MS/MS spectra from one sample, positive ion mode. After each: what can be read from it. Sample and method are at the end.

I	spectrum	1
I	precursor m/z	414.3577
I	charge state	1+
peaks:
mass=57.0704;height=3
mass=60.0813;height=13 <C3H10N+>
mass=67.0546;height=2
mass=69.0703;height=4
mass=71.0859;height=3
mass=81.0701;height=6 <C6H9+>
mass=83.0857;height=4 <C6H11+>
mass=85.0286;height=100 <C4H5O2+>
mass=95.0493;height=2
mass=95.0856;height=7 <C7H11+>
mass=97.1013;height=4
mass=105.0700;height=3
mass=107.0856;height=3
mass=109.1013;height=5 <C8H13+>
mass=121.1013;height=2
mass=123.1169;height=3
mass=133.1013;height=2
mass=135.1169;height=2
mass=144.1019;height=3
mass=147.1169;height=2
mass=159.1171;height=5 <C12H15+>
mass=161.1327;height=2
mass=355.2849;height=6 <C21H39O4+ (loss of C3H9N)>
mass=395.3686;height=4
mass=396.3723;height=3
mass=414.3578;height=45 <C24H48NO4+ precursor>
[M+H]+ of CAR 17:0, C24H47NO4 (rule-based lipid annotation). Retention 5.6 min.

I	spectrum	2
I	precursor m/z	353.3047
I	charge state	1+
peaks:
mass=55.0548;height=21 <C4H7+>
mass=57.0704;height=71 <C4H9+>
mass=67.0546;height=42 <C5H7+>
mass=69.0703;height=52 <C5H9+>
mass=71.0495;height=10 <C4H7O+>
mass=71.0859;height=60 <C5H11+>
mass=79.0545;height=20 <C6H7+>
mass=81.0701;height=79 <C6H9+>
mass=83.0857;height=55 <C6H11+>
mass=85.0650;height=10 <C5H9O+>
mass=85.1014;height=39 <C6H13+>
mass=89.0598;height=13
mass=93.0700;height=31 <C7H9+>
mass=95.0856;height=100 <C7H11+>
mass=97.0649;height=12 <C6H9O+>
mass=97.1013;height=53 <C7H13+>
mass=107.0856;height=35 <C8H11+>
mass=109.1013;height=57 <C8H13+>
mass=111.0806;height=12 <C7H11O+>
mass=111.1169;height=21 <C8H15+>
mass=121.1012;height=58
mass=123.1169;height=31 <C9H15+>
mass=133.1013;height=10
mass=135.1169;height=45 <C10H15+>
mass=137.1326;height=15 <C10H17+>
mass=149.0962;height=10 <C10H13O+>
mass=149.1326;height=24 <C11H17+>
mass=163.1482;height=13 <C12H19+>
mass=184.0735;height=55
mass=211.2057;height=11
mass=275.2730;height=14
mass=289.2888;height=14
mass=293.2840;height=10
mass=299.2731;height=13
mass=317.2841;height=25 <C22H37O+ (loss of 2 H2O)>
mass=335.2950;height=53 <C22H39O2+ (loss of H2O)>
Level 3: related to FA 18:1, with +C4H6O (+70.0419 Da). Likely C22H40O3, observed as [M+H]+. The link is tentative. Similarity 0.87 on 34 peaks. Retention 5.6 min.

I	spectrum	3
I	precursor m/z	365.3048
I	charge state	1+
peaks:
mass=55.0548;height=15 <C4H7+>
mass=57.0704;height=71 <C4H9+>
mass=67.0546;height=35 <C5H7+>
mass=69.0703;height=39 <C5H9+>
mass=71.0495;height=13 <C4H7O+>
mass=71.0859;height=61 <C5H11+>
mass=79.0545;height=14 <C6H7+>
mass=81.0701;height=64 <C6H9+>
mass=83.0857;height=37 <C6H11+>
mass=85.1013;height=33 <C6H13+>
mass=87.0442;height=25
mass=89.0598;height=13
mass=91.0543;height=14 <C7H7+>
mass=93.0700;height=31 <C7H9+>
mass=95.0856;height=100 <C7H11+>
mass=97.1012;height=37 <C7H13+>
mass=99.0442;height=11
mass=101.0598;height=16
mass=107.0704;height=11
mass=107.0856;height=21 <C8H11+>
mass=109.1013;height=63 <C8H13+>
mass=111.1169;height=17 <C8H15+>
mass=119.0856;height=33 <C9H11+>
mass=121.0649;height=11
mass=121.1013;height=28
mass=123.1169;height=30 <C9H15+>
mass=133.1012;height=13
mass=135.1168;height=23 <C10H15+>
mass=137.0962;height=20 <C9H13O+>
mass=137.1327;height=16 <C10H17+>
mass=211.2058;height=34
mass=263.2367;height=13
mass=329.2837;height=11 <C23H37O+ (loss of 2 H2O)>
mass=337.3105;height=14
mass=347.2947;height=40 <C23H39O2+ (loss of H2O)>
mass=365.3057;height=63 <C23H41O3+ precursor>
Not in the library, but it fragments like FA 18:2;O offset by +68.0626 = +C5H8. Ion C23H41O3+, neutral C23H40O3. Treat the relationship as a lead only. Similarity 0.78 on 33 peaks. Retention 5.6 min.

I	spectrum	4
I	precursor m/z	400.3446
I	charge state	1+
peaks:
mass=55.0548;height=3
mass=57.0704;height=7 <C4H9+>
mass=60.0449;height=7 <C2H6NO+>
mass=60.0813;height=11 <C3H10N+>
mass=67.0546;height=5 <C5H7+>
mass=69.0703;height=6 <C5H9+>
mass=71.0494;height=2
mass=71.0859;height=6 <C5H11+>
mass=81.0701;height=9 <C6H9+>
mass=83.0857;height=8 <C6H11+>
mass=85.0286;height=100 <C4H5O2+>
mass=85.1014;height=4
mass=93.0699;height=3
mass=95.0856;height=15 <C7H11+>
mass=97.1013;height=7 <C7H13+>
mass=107.0855;height=3
mass=109.1012;height=9 <C8H13+>
mass=111.1169;height=3
mass=115.0867;height=3
mass=119.0855;height=3
mass=121.1013;height=4
mass=123.1169;height=5 <C9H15+>
mass=133.1014;height=3
mass=135.1169;height=4
mass=137.1327;height=2
mass=144.1020;height=3
mass=147.1167;height=2
mass=239.2373;height=2
mass=337.3107;height=3
mass=341.2691;height=4 <C20H37O4+ (loss of C3H9N)>
mass=347.2945;height=3
mass=365.3051;height=17 <C23H41O3+ (loss of H2O + NH3)>
mass=381.2839;height=3
mass=382.2872;height=2
mass=382.4045;height=6
mass=400.3483;height=35
The ion is C23H46NO4+. Retention 5.6 min.

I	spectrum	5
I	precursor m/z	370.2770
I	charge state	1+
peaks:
mass=55.0548;height=7 <C4H7+>
mass=57.0704;height=5 <C4H9+>
mass=58.9955;height=4 <C2H3S+>
mass=67.0546;height=14 <C5H7+>
mass=69.0702;height=13 <C5H9+>
mass=71.0859;height=3 <C5H11+>
mass=76.0218;height=10 <C2H6NS+>
mass=79.0544;height=4 <C6H7+>
mass=81.0701;height=23 <C6H9+>
mass=83.0857;height=12 <C6H11+>
mass=85.0109;height=3 <C4H5S+>
mass=86.9901;height=4 <C3H3OS+>
mass=87.0264;height=13 <C4H7S+>
mass=88.0217;height=3 <C3H6NS+>
mass=88.0394;height=3 <C3H6NO2+>
mass=93.0700;height=6 <C7H9+>
mass=95.0856;height=29 <C7H11+>
mass=97.0107;height=3 <C5H5S+>
mass=97.1013;height=10 <C7H13+>
mass=101.0420;height=6 <C5H9S+>
mass=107.0855;height=6 <C8H11+>
mass=109.1012;height=15 <C8H13+>
mass=111.1168;height=3 <C8H15+>
mass=113.0419;height=3 <C6H9S+>
mass=121.1012;height=7
mass=123.1168;height=6 <C9H15+>
mass=135.1168;height=5 <C10H15+>
mass=137.1326;height=3 <C10H17+>
mass=266.2841;height=24 <C18H36N+>
mass=307.2447;height=6 <C20H35S+ (loss of CH5NO2)>
mass=324.2717;height=11 <C20H38NS+ (loss of CH2O2)>
mass=325.3092;height=3
mass=335.2406;height=4 <C21H35OS+ (loss of H2O + NH3)>
mass=335.2942;height=4
mass=353.2508;height=5 <C21H37O2S+ (loss of NH3)>
mass=370.2777;height=100 <C21H40NO2S+ precursor>
Ion formula probably C21H40NO2S+. Retention 5.6 min.
Ranked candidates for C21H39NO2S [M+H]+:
  CCCCCCCCC=CCCCCCCCC1NC(C(=O)O)CS1 (in silico), p=0.16
  something else, p=0.84

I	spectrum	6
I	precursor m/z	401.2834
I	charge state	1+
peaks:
mass=55.0184;height=4 <C3H3O+>
mass=55.0548;height=7 <C4H7+>
mass=57.0704;height=10 <C4H9+>
mass=67.0546;height=6 <C5H7+>
mass=69.0703;height=14 <C5H9+>
mass=71.0858;height=8 <C5H11+>
mass=74.0062;height=4 <C2H4NS+>
mass=76.0219;height=7 <C2H6NS+>
mass=76.0396;height=4 <C2H6NO2+>
mass=81.0701;height=11 <C6H9+>
mass=83.0857;height=15 <C6H11+>
mass=84.0446;height=11 <C4H6NO+>
mass=85.0286;height=4 <C4H5O2+>
mass=85.1013;height=4 <C6H13+>
mass=87.0264;height=15 <C4H7S+>
mass=95.0856;height=12 <C7H11+>
mass=97.1013;height=13 <C7H13+>
mass=99.0263;height=4 <C5H7S+>
mass=101.0420;height=8 <C5H9S+>
mass=109.1014;height=7 <C8H13+>
mass=111.1169;height=4 <C8H15+>
mass=112.0394;height=20 <C5H6NO2+>
mass=116.0165;height=16 <C4H6NOS+>
mass=116.0529;height=22 <C5H10NS+>
mass=130.0500;height=22 <C5H8NO3+>
mass=144.0115;height=9 <C5H6NO2S+>
mass=162.0222;height=16 <C5H8NO3S+>
mass=240.2687;height=47 <C16H34N+>
mass=252.2686;height=9 <C17H34N+>
mass=255.2141;height=10 <C16H31S+>
mass=281.2296;height=12 <C18H33S+>
mass=298.2538;height=51 <C21H32N+>
mass=298.2751;height=56 <C18H36NO2+>
mass=299.2578;height=4
mass=384.2570;height=28 <C21H38NO3S+ (loss of NH3)>
mass=401.2836;height=100 <C21H41N2O3S+ precursor>
Ion C21H41N2O3S+, likely [M+H]+ of C21H40N2O3S; structure open. Class: Carboxylic acids and derivatives. Retention 5.7 min.
Ranked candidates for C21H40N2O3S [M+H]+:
  CCCCCCCCCCCCCCCC1NC(C(=O)NCC(=O)O)CS1 (in silico), p=0.19
  something else, p=0.81

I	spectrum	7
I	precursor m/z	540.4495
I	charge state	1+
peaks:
mass=57.0704;height=16 <C4H9+>
mass=67.0546;height=2
mass=69.0702;height=4
mass=71.0859;height=16 <C5H11+>
mass=73.0651;height=4
mass=81.0701;height=5 <C6H9+>
mass=83.0857;height=4 <C6H11+>
mass=85.1014;height=10 <C6H13+>
mass=87.0442;height=4 <C4H7O2+>
mass=89.0598;height=100
mass=93.0700;height=3
mass=95.0856;height=5 <C7H11+>
mass=97.1012;height=4
mass=99.0442;height=3
mass=102.0914;height=3
mass=107.0704;height=2
mass=107.0855;height=2
mass=109.1013;height=3
mass=111.1169;height=2
mass=117.0909;height=3
mass=121.1013;height=3
mass=123.1168;height=4 <C9H15+>
mass=133.0860;height=61
mass=135.1168;height=3
mass=163.1118;height=3
mass=177.1123;height=16
mass=221.1379;height=2
mass=227.1281;height=2
mass=239.1487;height=2
mass=264.2685;height=6 <C18H34N+>
mass=265.2719;height=7
mass=283.2605;height=4
mass=327.2014;height=21 <C14H31O8+>
mass=340.3212;height=6
mass=447.3471;height=5
mass=523.4204;height=3
Ion C28H62NO8+, likely [M+NH4]+ of C28H58O8; structure open. Class: Organooxygen compounds. Retention 5.7 min.
Ranked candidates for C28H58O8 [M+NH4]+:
  CCCCCCCCCCCCCCOCCOCCOCCOCCOCCOCCOCCO, p=0.52
  something else, p=0.48

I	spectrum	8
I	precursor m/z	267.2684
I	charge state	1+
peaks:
mass=55.0548;height=8 <C4H7+>
mass=57.0704;height=20 <C4H9+>
mass=67.0546;height=16 <C5H7+>
mass=69.0703;height=14 <C5H9+>
mass=71.0495;height=32 <C4H7O+>
mass=71.0859;height=15 <C5H11+>
mass=73.0287;height=2
mass=81.0701;height=22 <C6H9+>
mass=83.0857;height=15 <C6H11+>
mass=85.0650;height=3 <C5H9O+>
mass=85.1014;height=10 <C6H13+>
mass=93.0701;height=4 <C7H9+>
mass=95.0857;height=31 <C7H11+>
mass=97.1013;height=14 <C7H13+>
mass=98.9842;height=5
mass=105.0699;height=1
mass=107.0857;height=2 <C8H11+>
mass=109.1013;height=21 <C8H13+>
mass=111.0805;height=18 <C7H11O+>
mass=111.1169;height=3 <C8H15+>
mass=121.1007;height=2
mass=123.0803;height=2
mass=123.1168;height=6 <C9H15+>
mass=125.0962;height=1 <C8H13O+>
mass=133.1016;height=2
mass=137.1324;height=2 <C10H17+>
mass=149.0960;height=1
mass=151.1121;height=2
mass=165.1650;height=1
mass=167.1070;height=1
mass=189.0900;height=1
mass=189.1278;height=2
mass=209.1170;height=5
mass=231.1380;height=1
mass=249.1483;height=2
mass=267.2684;height=100 <C18H35O+ precursor>
Ion C18H35O+, likely [M+H]+ of C18H34O; structure open. Retention 5.7 min.

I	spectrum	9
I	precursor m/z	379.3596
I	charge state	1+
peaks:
mass=55.0548;height=8 <C4H7+>
mass=57.0340;height=4 <C3H5O+>
mass=57.0704;height=31 <C4H9+>
mass=67.0546;height=15 <C5H7+>
mass=69.0703;height=21 <C5H9+>
mass=71.0495;height=19 <C4H7O+>
mass=71.0859;height=28 <C5H11+>
mass=73.0286;height=8 <C3H5O2+>
mass=81.0701;height=39 <C6H9+>
mass=83.0857;height=26 <C6H11+>
mass=85.0650;height=5 <C5H9O+>
mass=85.1014;height=20 <C6H13+>
mass=89.0598;height=17
mass=93.0700;height=9 <C7H9+>
mass=95.0856;height=49 <C7H11+>
mass=97.0650;height=5 <C6H9O+>
mass=97.1012;height=23 <C7H13+>
mass=99.0805;height=4 <C6H11O+>
mass=107.0853;height=8 <C8H11+>
mass=109.1012;height=34 <C8H13+>
mass=111.0803;height=5 <C7H11O+>
mass=111.1168;height=11 <C8H15+>
mass=119.0856;height=5 <C9H11+>
mass=121.1012;height=13
mass=123.1168;height=17 <C9H15+>
mass=125.0962;height=5 <C8H13O+>
mass=133.0859;height=4
mass=133.1013;height=5
mass=135.1169;height=13 <C10H15+>
mass=137.1327;height=6 <C10H17+>
mass=149.1329;height=9 <C11H17+>
mass=151.0967;height=10
mass=163.1485;height=5 <C12H19+>
mass=321.3153;height=4 <C22H41O+ (loss of C3H6O)>
mass=361.3092;height=5
mass=379.3578;height=100 <C25H47O2+ precursor>
The ion is C25H47O2+. Retention 5.8 min.

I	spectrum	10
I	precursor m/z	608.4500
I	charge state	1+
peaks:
mass=57.0704;height=23 <C4H9+>
mass=59.0497;height=26 <C3H7O+>
mass=67.0546;height=14 <C5H7+>
mass=69.0704;height=18 <C5H9+>
mass=71.0860;height=24 <C5H11+>
mass=81.0701;height=40 <C6H9+>
mass=83.0858;height=20 <C6H11+>
mass=85.1013;height=18 <C6H13+>
mass=87.0443;height=37 <C4H7O2+>
mass=89.0598;height=26
mass=93.0700;height=24 <C7H9+>
mass=95.0856;height=53 <C7H11+>
mass=97.1012;height=17 <C7H13+>
mass=99.0442;height=46 <C5H7O2+>
mass=105.0699;height=15 <C8H9+>
mass=107.0857;height=25 <C8H11+>
mass=109.1012;height=29 <C8H13+>
mass=119.0855;height=26 <C9H11+>
mass=121.1014;height=22
mass=123.0806;height=18 <C8H11O+>
mass=123.1169;height=16 <C9H15+>
mass=125.0960;height=15 <C8H13O+>
mass=133.1011;height=19
mass=135.1167;height=17 <C10H15+>
mass=145.1014;height=17 <C11H13+>
mass=147.1169;height=15 <C11H15+>
mass=149.0963;height=19 <C10H13O+>
mass=149.1330;height=15 <C11H17+>
mass=157.1015;height=14 <C12H13+>
mass=159.1176;height=19 <C12H15+>
mass=161.1331;height=16 <C12H17+>
mass=183.1021;height=18 <C10H15O3+>
mass=393.3526;height=18
mass=411.3628;height=50 <C29H47O+>
mass=429.3727;height=100 <C29H49O2+>
mass=447.3477;height=13 <C28H47O4+>
Ion C35H62NO7+, likely [M+NH4]+ of C35H58O7; structure open. Class: Steroids and steroid derivatives. Retention 5.8 min.

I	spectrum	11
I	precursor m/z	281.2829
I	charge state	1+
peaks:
mass=55.0549;height=14 <C4H7+>
mass=56.9054;height=2
mass=57.0706;height=29 <C4H9+>
mass=57.0728;height=4
mass=67.0547;height=18 <C5H7+>
mass=69.0703;height=33 <C5H9+>
mass=71.0495;height=32 <C4H7O+>
mass=71.0860;height=20 <C5H11+>
mass=81.0701;height=46 <C6H9+>
mass=83.0858;height=26 <C6H11+>
mass=83.9920;height=3
mass=85.0649;height=4 <C5H9O+>
mass=85.1015;height=11 <C6H13+>
mass=93.0701;height=4 <C7H9+>
mass=95.0857;height=43 <C7H11+>
mass=97.0653;height=3 <C6H9O+>
mass=97.1013;height=22 <C7H13+>
mass=105.8881;height=3
mass=109.1014;height=26 <C8H13+>
mass=111.1174;height=4 <C8H15+>
mass=121.1014;height=3
mass=123.1168;height=18 <C9H15+>
mass=125.0963;height=4 <C8H13O+>
mass=133.1012;height=7
mass=137.1324;height=4 <C10H17+>
mass=153.0913;height=4
mass=161.1331;height=4
mass=199.7912;height=3
mass=281.2835;height=100 <C19H37O+ precursor>
The ion is C19H37O+. Retention 5.9 min.

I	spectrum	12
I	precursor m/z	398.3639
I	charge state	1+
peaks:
mass=57.0704;height=31 <C4H9+>
mass=67.0546;height=19 <C5H7+>
mass=69.0703;height=24 <C5H9+>
mass=71.0858;height=23 <C5H11+>
mass=81.0701;height=41 <C6H9+>
mass=83.0857;height=28 <C6H11+>
mass=85.1013;height=15 <C6H13+>
mass=93.0700;height=14 <C7H9+>
mass=95.0491;height=9 <C6H7O+>
mass=95.0856;height=62 <C7H11+>
mass=97.0648;height=18 <C6H9O+>
mass=97.1013;height=25 <C7H13+>
mass=99.0439;height=8 <C5H7O2+>
mass=105.0699;height=9 <C8H9+>
mass=107.0856;height=20 <C8H11+>
mass=109.1012;height=40 <C8H13+>
mass=111.1170;height=12 <C8H15+>
mass=119.0857;height=11 <C9H11+>
mass=121.1011;height=30
mass=123.1168;height=18 <C9H15+>
mass=131.0855;height=8 <C10H11+>
mass=133.1012;height=17
mass=135.1167;height=22 <C10H15+>
mass=137.1326;height=12 <C10H17+>
mass=147.1170;height=25 <C11H15+>
mass=149.1325;height=12 <C11H17+>
mass=159.1174;height=10 <C12H15+>
mass=161.1325;height=10 <C12H17+>
mass=173.1330;height=9 <C13H17+>
mass=327.3051;height=12 <C24H39+ (loss of H9NO3)>
mass=341.2843;height=9
mass=345.3156;height=19 <C24H41O+ (loss of 2 H2O + NH3)>
mass=358.2780;height=28
mass=363.3263;height=100 <C24H43O2+ (loss of H2O + NH3)>
mass=364.3288;height=13
mass=381.3355;height=19 <C24H45O3+ (loss of NH3)>
Ion formula probably C24H48NO3+. Retention 5.9 min.

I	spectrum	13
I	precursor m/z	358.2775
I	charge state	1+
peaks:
mass=55.0184;height=3 <C3H3O+>
mass=55.0548;height=8 <C4H7+>
mass=57.0704;height=8 <C4H9+>
mass=58.9955;height=4 <C2H3S+>
mass=67.0546;height=9 <C5H7+>
mass=69.0703;height=14 <C5H9+>
mass=71.0858;height=5 <C5H11+>
mass=76.0218;height=10 <C2H6NS+>
mass=81.0701;height=16 <C6H9+>
mass=83.0857;height=17 <C6H11+>
mass=85.1015;height=3 <C6H13+>
mass=86.9901;height=4 <C3H3OS+>
mass=87.0264;height=14 <C4H7S+>
mass=88.0217;height=3 <C3H6NS+>
mass=88.0394;height=4 <C3H6NO2+>
mass=89.0055;height=1
mass=95.0856;height=19 <C7H11+>
mass=97.1013;height=13 <C7H13+>
mass=99.0265;height=1 <C5H7S+>
mass=101.0420;height=8 <C5H9S+>
mass=105.0005;height=2 <C3H5O2S+>
mass=109.1013;height=12 <C8H13+>
mass=111.1170;height=4 <C8H15+>
mass=115.0576;height=2 <C6H11S+>
mass=116.0529;height=4 <C5H10NS+>
mass=123.1167;height=6 <C9H15+>
mass=137.1328;height=2 <C10H17+>
mass=145.0320;height=3 <C6H9O2S+>
mass=254.2842;height=34 <C17H36N+>
mass=255.2875;height=2
mass=269.2295;height=6 <C17H33S+ (loss of C3H7NO2)>
mass=295.2444;height=2 <C19H35S+ (loss of CH5NO2)>
mass=312.2714;height=18 <C19H38NS+ (loss of CH2O2)>
mass=313.2739;height=1
mass=341.2513;height=10 <C20H37O2S+ (loss of NH3)>
mass=358.2775;height=100 <C20H40NO2S+ precursor>
The ion is C20H40NO2S+. Class: Carboxylic acids and derivatives. Retention 5.9 min.

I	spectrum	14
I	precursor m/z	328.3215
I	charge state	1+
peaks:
mass=55.0548;height=24 <C4H7+>
mass=57.0704;height=50 <C4H9+>
mass=67.0546;height=10 <C5H7+>
mass=69.0703;height=64 <C5H9+>
mass=71.0859;height=35 <C5H11+>
mass=72.0448;height=6 <C3H6NO+>
mass=72.0811;height=5 <C4H10N+>
mass=81.0701;height=25 <C6H9+>
mass=83.0857;height=71 <C6H11+>
mass=85.1013;height=18 <C6H13+>
mass=86.0602;height=7 <C4H8NO+>
mass=93.0700;height=11 <C7H9+>
mass=95.0856;height=25 <C7H11+>
mass=97.0650;height=12 <C6H9O+>
mass=97.1013;height=69 <C7H13+>
mass=100.0757;height=14 <C5H10NO+>
mass=107.0857;height=11 <C8H11+>
mass=109.1013;height=17 <C8H13+>
mass=111.0806;height=13 <C7H11O+>
mass=111.1169;height=28 <C8H15+>
mass=114.0914;height=13 <C6H12NO+>
mass=121.1012;height=15
mass=123.1171;height=8 <C9H15+>
mass=125.0963;height=7 <C8H13O+>
mass=125.1325;height=8 <C9H17+>
mass=128.1069;height=8 <C7H14NO+>
mass=135.1169;height=16 <C10H15+>
mass=137.1324;height=4 <C10H17+>
mass=139.1118;height=6 <C9H15O+>
mass=149.1328;height=11 <C11H17+>
mass=163.1483;height=5 <C12H19+>
mass=177.1641;height=4 <C13H21+>
mass=275.2731;height=11 <C20H35+ (loss of 2 H2O + NH3)>
mass=293.2829;height=9 <C20H37O+ (loss of H2O + NH3)>
mass=310.3101;height=23 <C20H40NO+ (loss of H2O)>
mass=328.3226;height=100 <C20H42NO2+ precursor>
The ion is C20H42NO2+. Class: Fatty Acyls. Retention 5.9 min.

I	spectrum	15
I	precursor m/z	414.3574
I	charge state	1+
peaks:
mass=57.0704;height=7 <C4H9+>
mass=60.0813;height=12 <C3H10N+>
mass=67.0547;height=3
mass=69.0703;height=6 <C5H9+>
mass=71.0859;height=9 <C5H11+>
mass=81.0701;height=22 <C6H9+>
mass=83.0857;height=6 <C6H11+>
mass=85.0286;height=100 <C4H5O2+>
mass=85.1013;height=6 <C6H13+>
mass=93.0700;height=5 <C7H9+>
mass=95.0856;height=15 <C7H11+>
mass=97.1013;height=5 <C7H13+>
mass=107.0857;height=6 <C8H11+>
mass=109.1013;height=9 <C8H13+>
mass=111.1168;height=3
mass=121.1013;height=9
mass=123.1168;height=4 <C9H15+>
mass=133.1013;height=2
mass=135.1169;height=21 <C10H15+>
mass=136.1201;height=4
mass=137.1328;height=2
mass=144.1019;height=3
mass=149.1326;height=6 <C11H17+>
mass=163.1483;height=10 <C12H19+>
mass=164.1519;height=2
mass=177.1639;height=5 <C13H21+>
mass=191.1796;height=2
mass=275.2732;height=19
mass=276.2765;height=7
mass=355.2844;height=5 <C21H39O4+ (loss of C3H9N)>
mass=378.3471;height=3
mass=385.3464;height=2
mass=414.3580;height=47 <C24H48NO4+ precursor>
Fragments are those of a acylcarnitine. Mass fits CAR 17:0, C24H47NO4, as [M+H]+. Retention 5.9 min.

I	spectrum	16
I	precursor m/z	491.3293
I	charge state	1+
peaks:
mass=55.0548;height=5 <C4H7+>
mass=57.0704;height=9 <C4H9+>
mass=67.0547;height=4 <C5H7+>
mass=69.0703;height=9 <C5H9+>
mass=71.0859;height=7 <C5H11+>
mass=74.0062;height=4 <C2H4NS+>
mass=81.0701;height=8 <C6H9+>
mass=83.0857;height=10 <C6H11+>
mass=85.1014;height=4 <C6H13+>
mass=87.0264;height=9 <C4H7S+>
mass=95.0856;height=9 <C7H11+>
mass=97.1013;height=8 <C7H13+>
mass=99.0263;height=5 <C5H7S+>
mass=101.0420;height=4
mass=107.0856;height=3
mass=109.1013;height=5 <C8H13+>
mass=111.1170;height=4
mass=116.0529;height=24 <C5H10NS+>
mass=120.0808;height=67 <C8H10N+>
mass=166.0864;height=30 <C9H12NO2+>
mass=172.0756;height=3
mass=174.0915;height=18 <C11H12NO+>
mass=206.0636;height=29 <C11H12NOS+>
mass=240.2687;height=30 <C16H34N+>
mass=250.0535;height=4 <C12H12NO3S+>
mass=252.0691;height=8 <C12H14NO3S+>
mass=255.2139;height=8 <C16H31S+>
mass=264.2674;height=4
mass=281.2296;height=10 <C18H33S+>
mass=298.2558;height=100 <C18H36NS+>
mass=299.2594;height=5
mass=342.3156;height=6 <C24H40N+>
mass=388.3210;height=22 <C25H42NO2+>
mass=445.3251;height=4
mass=474.3040;height=15 <C28H44NO3S+ (loss of NH3)>
mass=491.3294;height=71 <C28H47N2O3S+ precursor>
Ion C28H47N2O3S+, likely [M+H]+ of C28H46N2O3S; structure open. Class: Carboxylic acids and derivatives. Retention 6.0 min.
Ranked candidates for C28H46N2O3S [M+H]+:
  CCCCCCCCCCCCCCCC1NC(C(=O)NC(Cc2ccccc2)C(=O)O)CS1 (in silico), p=0.17
  something else, p=0.83

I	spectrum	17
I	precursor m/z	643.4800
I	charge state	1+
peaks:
mass=55.0548;height=21 <C4H7+>
mass=57.0704;height=27 <C4H9+>
mass=67.0546;height=16 <C5H7+>
mass=69.0703;height=12 <C5H9+>
mass=71.0859;height=23 <C5H11+>
mass=73.0288;height=7 <C3H5O2+>
mass=79.0545;height=13 <C6H7+>
mass=81.0701;height=28 <C6H9+>
mass=83.0857;height=33 <C6H11+>
mass=85.1013;height=16 <C6H13+>
mass=89.0598;height=7
mass=93.0700;height=8 <C7H9+>
mass=95.0856;height=30 <C7H11+>
mass=97.1013;height=78 <C7H13+>
mass=107.0857;height=27 <C8H11+>
mass=109.1012;height=20 <C8H13+>
mass=111.0805;height=11 <C7H11O+>
mass=121.1010;height=6
mass=123.1169;height=8 <C9H15+>
mass=125.0961;height=100 <C8H13O+>
mass=135.0805;height=9 <C9H11O+>
mass=143.1067;height=16 <C8H15O2+>
mass=153.0911;height=17 <C9H13O2+>
mass=171.1018;height=17 <C9H15O3+>
mass=189.1122;height=81 <C9H17O4+>
mass=227.1280;height=56 <C12H19O4+>
mass=239.2367;height=6 <C16H31O+>
mass=245.1384;height=19 <C12H21O5+>
mass=313.2733;height=29 <C19H37O3+>
mass=317.1723;height=15
mass=369.2275;height=45 <C20H33O6+>
mass=387.2379;height=37 <C20H35O7+>
mass=447.3475;height=9
mass=455.3738;height=19 <C27H51O5+>
mass=483.3689;height=25 <C28H51O6+>
mass=625.4683;height=15 <C36H65O8+ (loss of H2O)>
Ion C36H67O9+, likely [M+H]+ of C36H66O9; structure open. Retention 6.0 min.

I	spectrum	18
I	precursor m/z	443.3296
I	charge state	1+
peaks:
mass=55.0555;height=7
mass=57.0712;height=12
mass=67.0555;height=5
mass=69.0711;height=15
mass=71.0868;height=8
mass=72.0820;height=35
mass=81.0710;height=13
mass=83.0867;height=14
mass=85.1023;height=5
mass=87.0274;height=8
mass=93.0702;height=4 <C7H9+>
mass=95.0857;height=17 <C7H11+>
mass=97.1014;height=12 <C7H13+>
mass=107.0857;height=5 <C8H11+>
mass=109.1014;height=11 <C8H13+>
mass=111.1170;height=5 <C8H15+>
mass=116.0529;height=19 <C5H10NS+>
mass=118.0863;height=11 <C5H12NO2+>
mass=121.1013;height=7
mass=123.1167;height=5 <C9H15+>
mass=126.0914;height=21 <C7H12NO+>
mass=135.1171;height=6 <C10H15+>
mass=158.0636;height=37 <C7H12NOS+>
mass=204.0692;height=6 <C8H14NO3S+>
mass=240.2688;height=28 <C16H34N+>
mass=255.2141;height=7 <C16H31S+>
mass=281.2296;height=9 <C18H33S+>
mass=294.3150;height=6 <C20H40N+>
mass=298.2559;height=93 <C18H36NS+>
mass=299.2592;height=7
mass=340.3210;height=14 <C21H42NO2+>
mass=397.3253;height=9 <C23H45N2OS+ (loss of CH2O2)>
mass=424.3258;height=4
mass=425.3419;height=13
mass=426.3033;height=18 <C24H44NO3S+ (loss of NH3)>
mass=443.3293;height=100 <C24H47N2O3S+ precursor>
Ion C24H47N2O3S+, likely [M+H]+ of C24H46N2O3S; structure open. Class: Carboxylic acids and derivatives. Retention 6.0 min.
Ranked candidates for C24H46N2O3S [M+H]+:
  CCCCCCCCCCCCCCCC1NC(C(=O)NC(C(=O)O)C(C)C)CS1 (in silico), p=0.16
  something else, p=0.84

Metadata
Organism or sample type: Homo sapiens
Instrument: Q Exactive
Study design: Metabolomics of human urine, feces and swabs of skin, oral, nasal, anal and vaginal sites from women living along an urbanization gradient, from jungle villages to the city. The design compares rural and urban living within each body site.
Clinical group: healthy
Material: vagina
Method: C18 positive ESI, Q Exactive
Extract: ethanol-water (9:1)
Study: Amerindians UrbanizationGradient
